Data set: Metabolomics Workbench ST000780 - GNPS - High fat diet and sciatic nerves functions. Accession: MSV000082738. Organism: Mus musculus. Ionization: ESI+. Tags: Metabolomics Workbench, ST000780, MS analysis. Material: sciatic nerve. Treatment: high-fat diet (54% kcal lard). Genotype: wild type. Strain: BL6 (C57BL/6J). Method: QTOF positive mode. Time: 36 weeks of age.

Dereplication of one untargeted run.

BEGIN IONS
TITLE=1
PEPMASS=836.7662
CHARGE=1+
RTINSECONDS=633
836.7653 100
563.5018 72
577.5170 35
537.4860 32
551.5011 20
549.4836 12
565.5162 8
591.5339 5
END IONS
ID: triacylglycerol; TG 49:1; C52H98O6; [M+NH4]+.
Fragment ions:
  537.4860 C34H65O4+
  551.5011 C35H67O4+
  563.5018 C36H67O4+
  565.5162 C36H69O4+
  577.5170 C37H69O4+
  591.5339 C38H71O4+
  836.7653 precursor

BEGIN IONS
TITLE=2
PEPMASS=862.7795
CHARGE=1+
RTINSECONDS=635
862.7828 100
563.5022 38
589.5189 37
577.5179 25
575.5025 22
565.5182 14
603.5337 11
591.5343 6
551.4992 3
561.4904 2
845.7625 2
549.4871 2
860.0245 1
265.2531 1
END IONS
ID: Level 3: TG 51:2 | C54H100O6 | [M+NH4]+. Sum composition; the individual chains are not resolved.
Fragment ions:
  549.4871 C35H65O4+
  561.4904 C36H65O4+
  563.5022 C36H67O4+
  565.5182 C36H69O4+
  575.5025 C37H67O4+
  577.5179 C37H69O4+
  589.5189 C38H69O4+
  591.5343 C38H71O4+
  603.5337 C39H71O4+
  845.7625 C54H101O6+ (loss of NH3)
  862.7828 precursor

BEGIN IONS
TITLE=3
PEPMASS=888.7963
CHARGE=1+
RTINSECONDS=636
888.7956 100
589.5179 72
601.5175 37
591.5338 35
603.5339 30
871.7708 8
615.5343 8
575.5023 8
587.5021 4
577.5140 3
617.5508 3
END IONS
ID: triacylglycerol; TG 53:3; C56H102O6; [M+NH4]+. Only the total of carbons and double bonds is known.
Fragment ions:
  575.5023 C37H67O4+
  587.5021 C38H67O4+
  589.5179 C38H69O4+
  591.5338 C38H71O4+
  601.5175 C39H69O4+
  603.5339 C39H71O4+
  615.5343 C40H71O4+
  871.7708 C56H103O6+ (loss of NH3)
  888.7956 precursor

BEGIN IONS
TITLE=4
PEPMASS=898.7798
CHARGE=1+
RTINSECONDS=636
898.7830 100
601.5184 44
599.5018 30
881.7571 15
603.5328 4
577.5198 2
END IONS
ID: Lipid: TG 54:5 (C57H100O6, [M+NH4]+).
Fragment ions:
  577.5198 C37H69O4+
  599.5018 C39H67O4+
  601.5184 C39H69O4+
  603.5328 C39H71O4+
  881.7571 C57H101O6+ (loss of NH3)
  898.7830 precursor

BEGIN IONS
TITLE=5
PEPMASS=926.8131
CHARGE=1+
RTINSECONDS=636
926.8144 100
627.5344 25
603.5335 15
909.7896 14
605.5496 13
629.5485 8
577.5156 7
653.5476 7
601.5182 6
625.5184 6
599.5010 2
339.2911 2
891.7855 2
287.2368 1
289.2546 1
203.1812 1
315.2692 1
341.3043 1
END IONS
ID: Level 3: TG 56:5 | C59H104O6 | [M+NH4]+. Sum composition; the individual chains are not resolved.
Fragment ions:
  287.2368 C20H31O+
  289.2546 C20H33O+
  339.2911 C21H39O3+
  599.5010 C39H67O4+
  601.5182 C39H69O4+
  603.5335 C39H71O4+
  605.5496 C39H73O4+
  625.5184 C41H69O4+
  627.5344 C41H71O4+
  629.5485 C41H73O4+
  653.5476 C43H73O4+
  891.7855 C59H103O5+ (loss of H2O + NH3)
  909.7896 C59H105O6+ (loss of NH3)
  926.8144 precursor

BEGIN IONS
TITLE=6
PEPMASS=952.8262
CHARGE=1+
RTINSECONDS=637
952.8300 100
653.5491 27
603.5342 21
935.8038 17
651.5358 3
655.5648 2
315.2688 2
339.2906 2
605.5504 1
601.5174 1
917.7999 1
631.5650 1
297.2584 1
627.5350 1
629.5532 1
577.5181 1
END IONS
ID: Level 3: TG 58:6 | C61H106O6 | [M+NH4]+.
Fragment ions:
  315.2688 C22H35O+
  339.2906 C21H39O3+
  601.5174 C39H69O4+
  603.5342 C39H71O4+
  605.5504 C39H73O4+
  651.5358 C43H71O4+
  653.5491 C43H73O4+
  655.5648 C43H75O4+
  917.7999 C61H105O5+ (loss of H2O + NH3)
  935.8038 C61H107O6+ (loss of NH3)
  952.8300 precursor

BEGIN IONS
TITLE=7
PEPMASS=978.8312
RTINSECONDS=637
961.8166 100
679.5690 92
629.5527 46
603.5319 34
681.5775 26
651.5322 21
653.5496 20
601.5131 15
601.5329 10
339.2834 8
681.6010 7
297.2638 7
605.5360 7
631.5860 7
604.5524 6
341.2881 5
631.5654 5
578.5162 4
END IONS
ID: Unassigned.

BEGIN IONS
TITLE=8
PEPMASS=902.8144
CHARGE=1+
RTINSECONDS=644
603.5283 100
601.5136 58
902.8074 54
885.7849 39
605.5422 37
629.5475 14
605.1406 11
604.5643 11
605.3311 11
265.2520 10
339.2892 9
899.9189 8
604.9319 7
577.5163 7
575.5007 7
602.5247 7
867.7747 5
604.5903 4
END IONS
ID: Precursor ion composition C57H108NO6+; no structure assigned.
Fragment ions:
  265.2520 C18H33O+
  339.2892 C21H39O3+
  575.5007 C37H67O4+
  577.5163 C37H69O4+
  603.5283 C38H69NO4+•
  604.5643 C39H74NO3+
  605.5422 C38H71NO4+•
  629.5475 C41H73O4+

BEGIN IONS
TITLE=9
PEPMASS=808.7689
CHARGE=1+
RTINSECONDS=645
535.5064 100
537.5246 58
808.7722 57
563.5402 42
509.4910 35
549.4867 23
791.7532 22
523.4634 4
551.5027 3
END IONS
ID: C51H102NO5+; most likely C51H98O5 as [M+NH4]+. No structure assigned. Class: Glycerolipids.
Fragment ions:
  509.4910 C33H65O3+
  535.5064 C35H67O3+
  537.5246 C35H69O3+
  563.5402 C37H71O3+
  791.7532 C51H99O5+ (loss of NH3)
  808.7722 precursor

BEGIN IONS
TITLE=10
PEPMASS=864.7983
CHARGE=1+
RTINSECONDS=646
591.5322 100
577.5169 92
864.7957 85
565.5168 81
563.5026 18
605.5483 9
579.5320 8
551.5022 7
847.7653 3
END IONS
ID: triacylglycerol; TG 51:1; C54H102O6; [M+NH4]+.
Fragment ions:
  551.5022 C35H67O4+
  563.5026 C36H67O4+
  565.5168 C36H69O4+
  577.5169 C37H69O4+
  579.5320 C37H71O4+
  591.5322 C38H71O4+
  605.5483 C39H73O4+
  864.7957 precursor

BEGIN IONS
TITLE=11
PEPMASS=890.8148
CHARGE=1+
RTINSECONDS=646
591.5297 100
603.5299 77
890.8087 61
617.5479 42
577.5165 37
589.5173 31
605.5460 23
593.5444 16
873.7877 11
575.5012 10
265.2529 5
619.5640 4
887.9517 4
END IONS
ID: [M+NH4]+ of TG 53:2, C56H104O6 (rule-based lipid annotation).
Fragment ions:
  265.2529 C18H33O+
  575.5012 C37H67O4+
  577.5165 C37H69O4+
  589.5173 C38H69O4+
  617.5479 C40H73O4+
  619.5640 C40H75O4+
  873.7877 C56H105O6+ (loss of NH3)

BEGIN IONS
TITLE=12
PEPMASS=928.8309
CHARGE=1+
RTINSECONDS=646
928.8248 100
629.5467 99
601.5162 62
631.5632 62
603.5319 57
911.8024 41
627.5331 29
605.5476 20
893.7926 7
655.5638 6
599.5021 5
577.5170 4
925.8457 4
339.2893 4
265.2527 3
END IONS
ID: Lipid: TG 56:4 (C59H106O6, [M+NH4]+). Sum composition; the individual chains are not resolved.
Fragment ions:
  577.5170 C37H69O4+
  599.5021 C39H67O4+
  601.5162 C39H69O4+
  603.5319 C39H71O4+
  605.5476 C39H73O4+
  627.5331 C41H71O4+
  631.5632 C41H75O4+
  655.5638 C43H75O4+
  893.7926 C59H105O5+ (loss of H2O + NH3)
  911.8024 C59H107O6+ (loss of NH3)
  928.8248 precursor

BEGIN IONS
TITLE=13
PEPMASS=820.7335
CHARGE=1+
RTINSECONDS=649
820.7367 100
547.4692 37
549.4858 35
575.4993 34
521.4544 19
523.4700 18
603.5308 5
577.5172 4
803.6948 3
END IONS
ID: Level 3: TG 48:2 | C51H94O6 | [M+NH4]+.
Fragment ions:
  521.4544 C33H61O4+
  523.4700 C33H63O4+
  549.4858 C35H65O4+
  577.5172 C37H69O4+
  820.7367 precursor

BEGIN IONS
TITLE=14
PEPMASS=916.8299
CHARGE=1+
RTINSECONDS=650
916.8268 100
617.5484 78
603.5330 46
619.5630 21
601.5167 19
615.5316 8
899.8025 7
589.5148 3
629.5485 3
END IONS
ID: [M+NH4]+ of TG 55:3, C58H106O6 (rule-based lipid annotation).
Fragment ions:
  601.5167 C39H69O4+
  603.5330 C39H71O4+
  615.5316 C40H71O4+
  617.5484 C40H73O4+
  619.5630 C40H75O4+
  899.8025 C58H107O6+ (loss of NH3)
  916.8268 precursor

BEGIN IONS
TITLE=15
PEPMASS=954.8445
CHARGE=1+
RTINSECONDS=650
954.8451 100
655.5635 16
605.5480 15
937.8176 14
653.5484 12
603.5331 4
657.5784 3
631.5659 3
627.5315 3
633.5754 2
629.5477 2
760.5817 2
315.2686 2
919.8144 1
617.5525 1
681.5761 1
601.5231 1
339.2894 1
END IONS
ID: triacylglycerol; TG 58:5; C61H108O6; [M+NH4]+.
Fragment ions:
  315.2686 C22H35O+
  339.2894 C21H39O3+
  601.5231 C39H69O4+
  603.5331 C39H71O4+
  605.5480 C39H73O4+
  617.5525 C40H73O4+
  627.5315 C41H71O4+
  629.5477 C41H73O4+
  631.5659 C41H75O4+
  633.5754 C40H75NO4+•
  653.5484 C43H73O4+
  655.5635 C43H75O4+
  657.5784 C43H77O4+
  919.8144 C61H107O5+ (loss of H2O + NH3)
  937.8176 C61H109O6+ (loss of NH3)
  954.8451 precursor

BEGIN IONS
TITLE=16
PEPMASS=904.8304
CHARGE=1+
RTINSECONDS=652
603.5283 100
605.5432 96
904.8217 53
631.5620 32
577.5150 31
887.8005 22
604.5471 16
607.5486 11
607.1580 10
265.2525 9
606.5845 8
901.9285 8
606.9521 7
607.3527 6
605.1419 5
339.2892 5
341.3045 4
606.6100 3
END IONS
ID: Formula only (level 4): ion C57H110NO6+; adduct uncertain.
Fragment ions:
  265.2525 C18H33O+
  339.2892 C21H39O3+
  603.5283 C38H69NO4+•
  604.5471 C39H72O4+•
  605.5432 C38H71NO4+•
  606.5845 C39H76NO3+

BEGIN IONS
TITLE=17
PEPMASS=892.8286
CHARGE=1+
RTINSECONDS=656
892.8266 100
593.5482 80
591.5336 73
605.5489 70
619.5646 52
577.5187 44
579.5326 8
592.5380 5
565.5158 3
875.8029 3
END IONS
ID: Lipid: TG 53:1 (C56H106O6, [M+NH4]+).
Fragment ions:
  577.5187 C37H69O4+
  579.5326 C37H71O4+
  591.5336 C38H71O4+
  593.5482 C38H73O4+
  605.5489 C39H73O4+
  619.5646 C40H75O4+
  892.8266 precursor

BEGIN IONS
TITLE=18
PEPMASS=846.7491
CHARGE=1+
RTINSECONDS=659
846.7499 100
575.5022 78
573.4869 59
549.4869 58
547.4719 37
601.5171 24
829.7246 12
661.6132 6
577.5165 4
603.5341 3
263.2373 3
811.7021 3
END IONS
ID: triacylglycerol; TG 50:3; C53H96O6; [M+NH4]+.
Fragment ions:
  547.4719 C35H63O4+
  549.4869 C35H65O4+
  573.4869 C37H65O4+
  575.5022 C37H67O4+
  577.5165 C37H69O4+
  601.5171 C39H69O4+
  661.6132 C43H81O4+
  829.7246 C53H97O6+ (loss of NH3)
  846.7499 precursor

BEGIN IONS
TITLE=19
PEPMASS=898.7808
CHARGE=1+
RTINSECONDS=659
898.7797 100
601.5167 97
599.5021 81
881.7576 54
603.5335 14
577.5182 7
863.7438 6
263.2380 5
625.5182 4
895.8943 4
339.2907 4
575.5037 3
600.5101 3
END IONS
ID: [M+NH4]+ of TG 54:5, C57H100O6 (rule-based lipid annotation). Only the total of carbons and double bonds is known.
Fragment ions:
  263.2380 C18H31O+
  577.5182 C37H69O4+
  599.5021 C39H67O4+
  601.5167 C39H69O4+
  603.5335 C39H71O4+
  625.5182 C41H69O4+
  881.7576 C57H101O6+ (loss of NH3)
  898.7797 precursor

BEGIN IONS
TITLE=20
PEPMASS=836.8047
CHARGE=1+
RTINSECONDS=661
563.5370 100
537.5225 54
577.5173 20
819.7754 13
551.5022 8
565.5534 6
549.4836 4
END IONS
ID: Best ion formula, uncertain: C53H106NO5+.
Fragment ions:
  537.5225 C35H69O3+
  551.5022 C35H67O4+
  563.5370 C37H71O3+
  565.5534 C37H73O3+

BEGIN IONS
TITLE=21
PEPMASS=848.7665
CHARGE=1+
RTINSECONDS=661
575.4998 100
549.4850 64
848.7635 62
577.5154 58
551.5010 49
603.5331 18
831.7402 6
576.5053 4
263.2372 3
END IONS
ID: triacylglycerol; TG 50:2; C53H98O6; [M+NH4]+.
Fragment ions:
  549.4850 C35H65O4+
  551.5010 C35H67O4+
  603.5331 C39H71O4+
  831.7402 C53H99O6+ (loss of NH3)
  848.7635 precursor

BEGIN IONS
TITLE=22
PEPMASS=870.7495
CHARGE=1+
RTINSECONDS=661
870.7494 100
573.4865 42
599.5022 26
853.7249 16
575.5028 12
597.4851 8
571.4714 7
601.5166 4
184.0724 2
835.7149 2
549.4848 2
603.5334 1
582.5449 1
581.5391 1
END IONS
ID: Lipid: TG 52:5 (C55H96O6, [M+NH4]+).
Fragment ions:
  571.4714 C37H63O4+
  573.4865 C37H65O4+
  575.5028 C37H67O4+
  597.4851 C39H65O4+
  599.5022 C39H67O4+
  601.5166 C39H69O4+
  853.7249 C55H97O6+ (loss of NH3)
  870.7494 precursor

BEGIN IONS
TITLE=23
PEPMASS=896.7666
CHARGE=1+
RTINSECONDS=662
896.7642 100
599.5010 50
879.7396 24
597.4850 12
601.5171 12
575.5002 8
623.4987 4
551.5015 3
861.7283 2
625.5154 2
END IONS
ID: triacylglycerol; TG 54:6; C57H98O6; [M+NH4]+.
Fragment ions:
  551.5015 C35H67O4+
  597.4850 C39H65O4+
  599.5010 C39H67O4+
  601.5171 C39H69O4+
  879.7396 C57H99O6+ (loss of NH3)
  896.7642 precursor

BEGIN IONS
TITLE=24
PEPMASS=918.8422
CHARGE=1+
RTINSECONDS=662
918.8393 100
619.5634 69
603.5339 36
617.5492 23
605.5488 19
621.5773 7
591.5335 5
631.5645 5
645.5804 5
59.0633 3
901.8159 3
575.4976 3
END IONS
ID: triacylglycerol; TG 55:2; C58H108O6; [M+NH4]+. Sum composition; the individual chains are not resolved.
Fragment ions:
  591.5335 C38H71O4+
  603.5339 C39H71O4+
  605.5488 C39H73O4+
  617.5492 C40H73O4+
  619.5634 C40H75O4+
  631.5645 C41H75O4+
  645.5804 C42H77O4+

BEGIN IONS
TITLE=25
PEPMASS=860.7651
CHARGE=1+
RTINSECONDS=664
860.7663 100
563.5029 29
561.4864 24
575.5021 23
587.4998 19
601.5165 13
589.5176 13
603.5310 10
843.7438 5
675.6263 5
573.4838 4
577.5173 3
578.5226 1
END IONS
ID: [M+NH4]+ of TG 51:3, C54H98O6 (rule-based lipid annotation).
Fragment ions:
  561.4864 C36H65O4+
  563.5029 C36H67O4+
  575.5021 C37H67O4+
  577.5173 C37H69O4+
  589.5176 C38H69O4+
  601.5165 C39H69O4+
  675.6263 C44H83O4+
  843.7438 C54H99O6+ (loss of NH3)
  860.7663 precursor

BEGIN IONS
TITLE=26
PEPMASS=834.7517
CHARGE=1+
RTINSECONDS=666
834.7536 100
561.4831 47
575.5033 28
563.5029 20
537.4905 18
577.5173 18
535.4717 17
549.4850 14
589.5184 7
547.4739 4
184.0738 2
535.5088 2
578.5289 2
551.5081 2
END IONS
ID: [M+NH4]+ of TG 49:2, C52H96O6 (rule-based lipid annotation).
Fragment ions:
  535.4717 C34H63O4+
  535.5088 C35H67O3+
  537.4905 C34H65O4+
  547.4739 C35H63O4+
  549.4850 C35H65O4+
  563.5029 C36H67O4+
  575.5033 C37H67O4+
  577.5173 C37H69O4+
  589.5184 C38H69O4+
  834.7536 precursor

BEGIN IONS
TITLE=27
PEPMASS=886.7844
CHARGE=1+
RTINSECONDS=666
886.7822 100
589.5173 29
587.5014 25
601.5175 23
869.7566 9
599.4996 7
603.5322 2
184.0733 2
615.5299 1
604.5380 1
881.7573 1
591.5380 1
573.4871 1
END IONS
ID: triacylglycerol; TG 53:4; C56H100O6; [M+NH4]+. Only the total of carbons and double bonds is known.
Fragment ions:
  587.5014 C38H67O4+
  589.5173 C38H69O4+
  601.5175 C39H69O4+
  603.5322 C39H71O4+
  869.7566 C56H101O6+ (loss of NH3)
  886.7822 precursor

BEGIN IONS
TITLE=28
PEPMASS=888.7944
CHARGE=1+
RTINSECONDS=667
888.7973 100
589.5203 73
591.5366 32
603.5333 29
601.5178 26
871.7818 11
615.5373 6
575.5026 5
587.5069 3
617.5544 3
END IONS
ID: [M+NH4]+ of TG 53:3, C56H102O6 (rule-based lipid annotation).
Fragment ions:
  575.5026 C37H67O4+
  589.5203 C38H69O4+
  591.5366 C38H71O4+
  601.5178 C39H69O4+
  603.5333 C39H71O4+
  615.5373 C40H71O4+
  871.7818 C56H103O6+ (loss of NH3)
  888.7973 precursor

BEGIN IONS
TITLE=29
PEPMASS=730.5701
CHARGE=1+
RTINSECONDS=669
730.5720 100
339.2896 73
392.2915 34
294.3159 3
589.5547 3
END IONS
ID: The ion is C41H81NO7P+. Class: Glycerophospholipids.
Fragment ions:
  339.2896 C21H39O3+
  392.2915 C20H43NO4P+
  730.5720 precursor
